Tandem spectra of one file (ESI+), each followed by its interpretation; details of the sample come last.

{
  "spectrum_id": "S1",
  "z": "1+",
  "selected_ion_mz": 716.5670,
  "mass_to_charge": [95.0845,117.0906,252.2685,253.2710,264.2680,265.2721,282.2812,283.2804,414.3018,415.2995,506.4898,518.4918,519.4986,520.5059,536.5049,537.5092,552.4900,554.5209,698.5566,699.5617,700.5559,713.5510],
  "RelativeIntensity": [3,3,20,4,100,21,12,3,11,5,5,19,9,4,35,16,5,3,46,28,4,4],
  "assignment": ["","","C17H34N+","","C18H34N+","","","","","","C33H64NO2+","C34H64NO2+ (loss of C6H14O7)","","C34H66NO2+ (loss of C6H12O7)","","","","","C40H76NO8+ (loss of H2O)","","",""]
}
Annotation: Ion C40H78NO9+, likely [M+H]+ of C40H77NO9; structure open. Observed at 8.9 min.

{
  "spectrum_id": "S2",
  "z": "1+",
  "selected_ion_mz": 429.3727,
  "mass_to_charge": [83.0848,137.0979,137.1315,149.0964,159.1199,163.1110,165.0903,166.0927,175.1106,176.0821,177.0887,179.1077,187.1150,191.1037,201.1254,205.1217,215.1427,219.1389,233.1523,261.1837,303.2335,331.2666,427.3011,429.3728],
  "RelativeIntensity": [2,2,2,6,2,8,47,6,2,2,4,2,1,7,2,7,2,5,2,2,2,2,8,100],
  "assignment": ["C6H11+","","C10H17+","","","C11H15O+","C10H13O2+","","","","","","","","","C13H17O2+","","","C15H21O2+ (loss of C14H28)","","","","","C29H49O2+ (precursor)"]
}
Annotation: The ion is C29H49O2+. Observed at 9.1 min.
Structure candidates for C29H48O2 [M+H]+, most likely first: Cc1c(C)c2c(c(C)c1O)CCC(C)(C=CCC(C)CCCC(C)CCCC(C)C)O2: 0.26; something else: 0.74

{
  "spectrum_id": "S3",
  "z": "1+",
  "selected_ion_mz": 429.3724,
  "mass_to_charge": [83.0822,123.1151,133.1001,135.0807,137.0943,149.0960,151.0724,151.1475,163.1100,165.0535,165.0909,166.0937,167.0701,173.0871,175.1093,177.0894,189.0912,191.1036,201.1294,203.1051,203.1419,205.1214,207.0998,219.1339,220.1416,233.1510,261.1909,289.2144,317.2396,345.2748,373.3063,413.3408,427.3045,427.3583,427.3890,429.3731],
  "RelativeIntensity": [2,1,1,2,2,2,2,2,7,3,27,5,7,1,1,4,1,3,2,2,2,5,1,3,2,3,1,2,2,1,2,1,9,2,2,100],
  "assignment": ["","","C10H13+","","","C10H13O+","","C11H19+","C11H15O+","","C10H13O2+","","","","","C11H13O2+","","","","C13H15O2+","C14H19O+","C13H17O2+","","","","","","C19H29O2+ (loss of C10H20)","","","C25H41O2+ (loss of C4H8)","","","","","C29H49O2+ (precursor)"]
}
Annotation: The ion is C29H49O2+. Observed at 9.2 min.

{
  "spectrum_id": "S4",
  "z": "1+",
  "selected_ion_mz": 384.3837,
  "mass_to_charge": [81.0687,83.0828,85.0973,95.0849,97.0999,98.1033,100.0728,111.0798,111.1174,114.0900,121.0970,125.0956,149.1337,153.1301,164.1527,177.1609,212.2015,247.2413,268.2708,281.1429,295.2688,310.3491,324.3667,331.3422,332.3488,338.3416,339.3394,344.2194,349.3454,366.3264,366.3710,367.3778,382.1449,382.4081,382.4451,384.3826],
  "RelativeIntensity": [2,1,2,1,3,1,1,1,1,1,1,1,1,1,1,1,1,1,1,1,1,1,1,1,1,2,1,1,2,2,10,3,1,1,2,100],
  "assignment": ["C6H9+","","","C7H11+","C7H13+","","","C7H11O+","","C6H12NO+","","C8H13O+","","","","","","","","","","","","","","C22H44NO+ (loss of C2H6O)","","","C24H45O+ (loss of H2O + NH3)","","C24H48NO+ (loss of H2O)","","","","","C24H50NO2+ (precursor)"]
}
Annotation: The ion is C24H50NO2+. Observed at 8.9 min.

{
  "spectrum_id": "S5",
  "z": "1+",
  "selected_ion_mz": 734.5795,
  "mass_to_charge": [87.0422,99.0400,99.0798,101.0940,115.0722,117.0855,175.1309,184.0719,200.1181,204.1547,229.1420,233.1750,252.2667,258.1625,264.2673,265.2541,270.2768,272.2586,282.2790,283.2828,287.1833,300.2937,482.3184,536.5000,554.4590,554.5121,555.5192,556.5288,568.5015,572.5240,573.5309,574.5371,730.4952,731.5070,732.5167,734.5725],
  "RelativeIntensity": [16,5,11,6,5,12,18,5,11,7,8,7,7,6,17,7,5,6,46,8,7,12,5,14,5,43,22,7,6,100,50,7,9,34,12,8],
  "assignment": ["","","C6H11O+","","","","","","C14H16O+•","","C12H21O4+","","C17H34N+","","C18H34N+","","C17H36NO+","","C18H36NO+","","C15H27O5+","","","C34H66NO3+ (loss of C6H14O7)","","C34H68NO4+ (loss of C6H12O6)","","C34H70NO4+ (loss of C6H10O6)","","C34H70NO5+ (loss of C6H10O5)","","","","","","C40H80NO10+ (precursor)"]
}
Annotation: Ion C40H80NO10+, likely [M+H]+ of C40H79NO10; structure open. Observed at 8.5 min.

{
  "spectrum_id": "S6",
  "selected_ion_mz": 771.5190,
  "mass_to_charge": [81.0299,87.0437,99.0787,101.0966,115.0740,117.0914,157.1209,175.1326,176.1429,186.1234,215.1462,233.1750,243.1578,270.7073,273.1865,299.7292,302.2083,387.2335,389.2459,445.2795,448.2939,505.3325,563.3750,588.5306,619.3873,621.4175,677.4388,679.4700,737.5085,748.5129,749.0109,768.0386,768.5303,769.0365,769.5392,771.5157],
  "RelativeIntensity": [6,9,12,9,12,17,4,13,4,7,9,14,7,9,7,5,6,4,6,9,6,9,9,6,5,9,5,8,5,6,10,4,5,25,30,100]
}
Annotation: No confident match or formula. Observed at 8.7 min.

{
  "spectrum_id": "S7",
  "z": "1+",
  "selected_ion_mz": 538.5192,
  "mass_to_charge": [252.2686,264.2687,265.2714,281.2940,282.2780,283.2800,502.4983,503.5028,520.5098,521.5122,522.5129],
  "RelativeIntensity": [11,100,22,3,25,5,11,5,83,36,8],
  "assignment": ["C17H34N+","","","","C18H36NO+","","C34H64NO+ (loss of 2 H2O)","","","",""]
}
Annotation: Head-group and chain ions give ceramide: Cer 18:1;O2/16:0, C34H67NO3, [M+H]+. Double-bond positions are not determined. Observed at 9.9 min.

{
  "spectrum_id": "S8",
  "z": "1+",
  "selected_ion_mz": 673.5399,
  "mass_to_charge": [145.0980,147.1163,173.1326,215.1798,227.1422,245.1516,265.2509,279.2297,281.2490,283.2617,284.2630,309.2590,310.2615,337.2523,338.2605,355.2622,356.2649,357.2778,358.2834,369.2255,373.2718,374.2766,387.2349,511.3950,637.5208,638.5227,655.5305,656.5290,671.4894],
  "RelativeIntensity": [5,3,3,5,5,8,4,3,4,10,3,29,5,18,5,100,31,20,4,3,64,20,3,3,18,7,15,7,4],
  "assignment": ["","","","","C16H19O+","C16H21O2+","","","","C18H35O2+","","","","C24H33O+","","C24H35O2+","","C24H37O2+","","","C24H37O3+","","","","","","","",""]
}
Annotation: Ion C42H73O6+, likely [M+H]+ of C42H72O6; structure open. Observed at 8.6 min.
Structure candidates for C42H72O6 [M+H]+, most likely first: CCCCCCC(O)CCCCCCCCCCC(=O)OC1CCC2(C)C(CCC3C2CC(=O)C2(C)C(C(C)CCC(=O)O)CCC32)C1 (in silico): 0.09; CCCCCCCCC=CCCCCCCCC(=O)OC1CCC2(C)C(C1)CC(O)C1C2CC(O)C2(C)C(C(C)CCC(=O)O)CCC12: 0.07; something else: 0.84

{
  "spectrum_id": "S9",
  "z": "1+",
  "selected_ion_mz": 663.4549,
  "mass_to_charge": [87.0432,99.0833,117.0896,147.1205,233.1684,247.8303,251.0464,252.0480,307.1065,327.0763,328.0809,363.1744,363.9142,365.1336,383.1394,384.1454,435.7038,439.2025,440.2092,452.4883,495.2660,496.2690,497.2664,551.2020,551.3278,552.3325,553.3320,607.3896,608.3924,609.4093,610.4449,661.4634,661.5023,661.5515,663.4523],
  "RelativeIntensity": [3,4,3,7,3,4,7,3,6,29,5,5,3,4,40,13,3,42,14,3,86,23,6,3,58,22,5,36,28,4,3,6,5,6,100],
  "assignment": ["","","","","","","","","","C18H16O4P+","","","","","C22H24O4P+","","","C26H32O4P+","C26H33O4P+•","","","","","","C34H48O4P+ (loss of C8H16)","","","C38H56O4P+ (loss of C4H8)","C38H57O4P+•","","","","","","C42H64O4P+ (precursor)"]
}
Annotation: Putatively Tris(2,4-di-tert-butylphenyl)phosphate (C42H63O4P, [M+H]+): CC(C)(C)c1ccc(OP(=O)(Oc2ccc(C(C)(C)C)cc2C(C)(C)C)Oc2ccc(C(C)(C)C)cc2C(C)(C)C)c(C(C)(C)C)c1. Observed at 10.3 min.

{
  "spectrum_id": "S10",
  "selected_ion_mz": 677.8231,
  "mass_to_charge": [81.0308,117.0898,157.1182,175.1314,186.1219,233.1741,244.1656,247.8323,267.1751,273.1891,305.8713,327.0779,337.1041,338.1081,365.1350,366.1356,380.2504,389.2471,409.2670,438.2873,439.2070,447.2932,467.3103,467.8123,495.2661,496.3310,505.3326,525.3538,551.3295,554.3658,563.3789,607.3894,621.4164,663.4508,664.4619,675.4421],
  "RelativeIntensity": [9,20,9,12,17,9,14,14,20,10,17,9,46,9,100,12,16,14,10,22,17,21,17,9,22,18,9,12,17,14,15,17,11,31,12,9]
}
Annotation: Not annotated. Observed at 10.4 min.

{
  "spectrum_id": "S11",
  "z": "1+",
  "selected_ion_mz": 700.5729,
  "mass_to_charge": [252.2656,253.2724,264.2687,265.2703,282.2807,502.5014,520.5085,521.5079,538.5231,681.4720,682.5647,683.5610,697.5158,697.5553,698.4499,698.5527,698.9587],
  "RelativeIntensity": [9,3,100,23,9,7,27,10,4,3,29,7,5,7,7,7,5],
  "assignment": ["","","","","","","C34H66NO2+ (loss of C6H12O6)","C38H65+ (loss of C2H13NO8)","","","","","","","","",""]
}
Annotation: hexosylceramide; HexCer 18:1;O2/16:0; C40H77NO8; [M+H]+. Observed at 9.0 min.

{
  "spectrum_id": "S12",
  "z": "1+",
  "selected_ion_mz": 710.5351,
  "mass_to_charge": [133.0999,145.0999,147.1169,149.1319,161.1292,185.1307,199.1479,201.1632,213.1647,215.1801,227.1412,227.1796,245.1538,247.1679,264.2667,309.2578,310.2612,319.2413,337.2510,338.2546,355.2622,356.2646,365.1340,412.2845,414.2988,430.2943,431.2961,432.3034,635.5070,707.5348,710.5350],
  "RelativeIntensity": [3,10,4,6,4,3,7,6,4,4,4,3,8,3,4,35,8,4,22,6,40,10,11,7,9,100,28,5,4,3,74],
  "assignment": ["","C11H13+","C11H15+","C11H17+","","","C15H19+","C15H21+","","","C16H19O+","","","","","","","C24H31+","C24H33O+","","C24H35O2+","","","C26H38NO3+","C26H40NO3+","C26H40NO4+","","","","","C44H72NO6+ (precursor)"]
}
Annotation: Ion C44H72NO6+, likely [M+H]+ of C44H71NO6; structure open. Observed at 8.9 min.
Structure candidates for C44H71NO6 [M+H]+, most likely first: CCCCCC=CCC=CCCCCCCCC(=O)OC1CCC2(C)C(CCC3C2CC(=O)C2(C)C(C(C)CCC(=O)NCC(=O)O)CCC32)C1 (in silico): 0.17; something else: 0.83

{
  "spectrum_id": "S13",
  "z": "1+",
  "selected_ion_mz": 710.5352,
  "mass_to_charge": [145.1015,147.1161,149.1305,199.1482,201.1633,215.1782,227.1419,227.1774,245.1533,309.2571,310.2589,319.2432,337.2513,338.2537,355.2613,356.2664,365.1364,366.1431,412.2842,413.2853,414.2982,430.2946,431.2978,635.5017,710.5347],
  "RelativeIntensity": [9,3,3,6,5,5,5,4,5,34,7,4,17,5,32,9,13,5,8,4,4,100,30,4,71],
  "assignment": ["","","","","C15H21+","C16H23+","C16H19O+","","C16H21O2+","C23H33+","","","C24H33O+","","C24H35O2+","","C22H21O5+","","C26H38NO3+","","C26H40NO3+","C26H40NO4+","","C42H67O4+ (loss of C2H5NO2)","C44H72NO6+ (precursor)"]
}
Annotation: Ion C44H72NO6+, likely [M+H]+ of C44H71NO6; structure open. Observed at 8.9 min.
Structure candidates for C44H71NO6 [M+H]+, most likely first: CCCCCC=CCC=CCCCCCCCC(=O)OC1CCC2(C)C(CCC3C2CC(=O)C2(C)C(C(C)CCC(=O)NCC(=O)O)CCC32)C1 (in silico): 0.17; something else: 0.83

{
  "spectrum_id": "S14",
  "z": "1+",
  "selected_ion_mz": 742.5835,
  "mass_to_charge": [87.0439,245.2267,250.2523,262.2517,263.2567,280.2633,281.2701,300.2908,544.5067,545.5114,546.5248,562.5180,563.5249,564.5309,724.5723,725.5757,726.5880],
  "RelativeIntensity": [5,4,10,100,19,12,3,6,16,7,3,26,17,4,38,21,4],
  "assignment": ["C4H7O2+","","C17H32N+","C18H32N+","","C18H34NO+","","","C36H66NO2+ (loss of C6H14O7)","","","C36H68NO3+ (loss of C6H12O6)","","","","C42H79NO8+•",""]
}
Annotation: Ion C42H80NO9+, likely [M+H]+ of C42H79NO9; structure open. Observed at 9.1 min.

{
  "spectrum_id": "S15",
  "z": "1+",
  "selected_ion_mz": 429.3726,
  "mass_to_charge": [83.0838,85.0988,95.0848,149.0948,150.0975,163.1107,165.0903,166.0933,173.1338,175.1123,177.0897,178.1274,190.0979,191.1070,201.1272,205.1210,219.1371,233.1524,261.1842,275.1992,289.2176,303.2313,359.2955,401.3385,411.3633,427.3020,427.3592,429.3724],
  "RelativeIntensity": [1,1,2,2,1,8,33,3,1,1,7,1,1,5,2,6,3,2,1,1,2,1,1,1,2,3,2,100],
  "assignment": ["","","C7H11+","C10H13O+","","C11H15O+","C10H13O2+","","","","C11H13O2+","","","","C14H17O+","C13H17O2+","C14H19O2+","C15H21O2+ (loss of C14H28)","C17H25O2+ (loss of C12H24)","C18H27O2+ (loss of C11H22)","","C20H31O2+ (loss of C9H18)","","","","","","C29H49O2+ (precursor)"]
}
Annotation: The ion is C29H49O2+. Observed at 9.1 min.

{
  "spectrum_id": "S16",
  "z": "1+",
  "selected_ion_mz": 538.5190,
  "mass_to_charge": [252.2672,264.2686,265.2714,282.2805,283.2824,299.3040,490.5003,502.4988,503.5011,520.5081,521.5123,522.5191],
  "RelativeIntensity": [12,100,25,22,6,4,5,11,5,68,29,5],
  "assignment": ["C17H34N+","","","","","","","","","C34H66NO2+ (loss of H2O)","",""]
}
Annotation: C34H67NO3, seen as [M+H]+: Cer 18:1;O2/16:0. Observed at 9.9 min.

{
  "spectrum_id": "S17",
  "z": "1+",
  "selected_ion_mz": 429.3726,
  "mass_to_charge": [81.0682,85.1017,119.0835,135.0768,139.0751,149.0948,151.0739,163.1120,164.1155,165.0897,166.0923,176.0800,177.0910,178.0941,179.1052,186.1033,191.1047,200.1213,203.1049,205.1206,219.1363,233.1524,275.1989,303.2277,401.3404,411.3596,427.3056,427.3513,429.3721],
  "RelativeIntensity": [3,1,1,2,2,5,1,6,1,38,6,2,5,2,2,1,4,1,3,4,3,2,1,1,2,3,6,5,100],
  "assignment": ["","","","","C8H11O2+","C10H13O+","","","","C10H13O2+","","","C11H13O2+","","C11H15O2+","","C12H15O2+","","C13H15O2+","C13H17O2+","C14H19O2+","C15H21O2+ (loss of C14H28)","","","C27H45O2+ (loss of C2H4)","C29H47O+ (loss of H2O)","","","C29H49O2+ (precursor)"]
}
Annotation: The ion is C29H49O2+. Observed at 9.1 min.

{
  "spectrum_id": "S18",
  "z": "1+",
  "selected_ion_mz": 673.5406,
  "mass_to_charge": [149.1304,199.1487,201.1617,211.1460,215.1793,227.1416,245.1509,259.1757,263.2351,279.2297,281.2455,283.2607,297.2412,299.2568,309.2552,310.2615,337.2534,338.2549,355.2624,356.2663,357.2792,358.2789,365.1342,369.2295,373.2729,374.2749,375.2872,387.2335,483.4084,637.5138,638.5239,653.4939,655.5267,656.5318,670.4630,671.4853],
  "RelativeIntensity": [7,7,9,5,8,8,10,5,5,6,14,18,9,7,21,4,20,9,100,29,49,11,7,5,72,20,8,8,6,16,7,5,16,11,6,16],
  "assignment": ["","","C15H21+","C16H19+","C16H23+","C16H19O+","","","C18H31O+","C18H31O2+","C18H33O2+","C18H35O2+","C18H33O3+","C18H35O3+","C23H33+","","","","C24H35O2+","","","","","","C24H37O3+","","C24H39O3+","","","C42H69O4+ (loss of 2 H2O)","","","C42H71O5+ (loss of H2O)","C42H72O5+•","",""]
}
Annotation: Ion C42H73O6+, likely [M+H]+ of C42H72O6; structure open. Observed at 8.6 min.

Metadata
Species: Homo sapiens
MS platform: maXis
Study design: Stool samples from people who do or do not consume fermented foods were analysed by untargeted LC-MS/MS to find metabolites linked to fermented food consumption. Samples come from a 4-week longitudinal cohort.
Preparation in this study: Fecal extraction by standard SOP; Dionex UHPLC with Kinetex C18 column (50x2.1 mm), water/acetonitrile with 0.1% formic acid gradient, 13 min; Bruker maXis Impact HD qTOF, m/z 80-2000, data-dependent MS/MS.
Run details: material: feces
Project: Danone fermentation study
